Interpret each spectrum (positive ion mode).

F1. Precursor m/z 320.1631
{"data": {"56.049": [39, "C3H6N+"], "62.007": 9, "70.065": [11, "C4H8N+"], "72.081": [32, "C4H10N+"], "74.060": [15, "C3H8NO+"], "84.081": [18, "C5H10N+"], "86.096": [100, "C5H12N+"], "104.053": [41, "C4H10NS+"], "169.135": 14, "173.128": [17, "C8H17N2O2+"], "175.135": [11, "C12H17N+•"]}}
Best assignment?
C13H26N3O4S+; most likely C13H25N3O4S as [M+H]+. No structure assigned. Likely class: Carboxylic acids and derivatives. (p = 0.97). Observed at 5.8 min. Collision energy 50.

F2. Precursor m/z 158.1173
{"data": {"40.961": 11, "44.049": [19, "C2H6N+"], "56.049": [35, "C3H6N+"], "69.070": [13, "C5H9+ (loss of C3H7NO2)"], "70.065": [15, "C4H8N+ (loss of C4H8O2)"], "74.097": [6, "C4H12N+ (loss of C4H4O2)"], "86.096": [12, "C5H12N+ (loss of C3H4O2)"], "102.055": [7, "C4H8NO2+ (loss of C4H8)"], "112.075": [7, "C6H10NO+ (loss of C2H6O)"], "112.112": [100, "C7H14N+ (loss of CH2O2)"], "158.117": [37, "precursor"]}}
What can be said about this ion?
C8H16NO2+; most likely C8H15NO2 as [M+H]+. No structure assigned. (p = 0.85). Observed at 5.8 min. Collision energy 50.
Chance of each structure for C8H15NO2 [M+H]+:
2-(ethenylamino)-4-methylpentanoic acid, C=CNC(CC(C)C)C(=O)O: 15%
2-methyl-4-(2-methylpropyl)-1,3-oxazolidin-5-one, CC(C)CC1NC(C)OC1=O: 9%
2-(pentylideneamino)propanoic acid, CCCCC=NC(C)C(=O)O: 6%
C=CNC(C(=O)O)C(C)CC (in silico): 5%
not listed: 65%

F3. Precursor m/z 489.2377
{"data": {"56.049": [21, "C3H6N+"], "61.011": [10, "C2H5S+"], "70.065": [100, "C4H8N+"], "86.096": [31, "C5H12N+"], "104.053": [24, "C4H10NS+"], "120.081": [6, "C8H10N+"], "140.069": 5, "183.149": [17, "C10H19N2O+"], "211.144": [6, "C11H19N2O2+"], "261.144": [4, "C11H21N2O5+"], "358.195": [7, "C20H28N3OS+"]}}
What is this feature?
C21H37N4O7S+; most likely C21H36N4O7S as [M+H]+. No structure assigned. (p = 0.96). Observed at 5.8 min. Collision energy 50.
Chance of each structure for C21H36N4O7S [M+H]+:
CCC(C)C(NC(=O)C1CCCN1C(=O)C(N)CCSC)C(=O)NC(CCC(=O)O)C(=O)O (in silico): 15%
not listed: 85%

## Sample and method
Mass spectrometer: Thermo Orbitrap Exploris 240
Run type: pooled QC
Sample: material: Bacterial cells
Title: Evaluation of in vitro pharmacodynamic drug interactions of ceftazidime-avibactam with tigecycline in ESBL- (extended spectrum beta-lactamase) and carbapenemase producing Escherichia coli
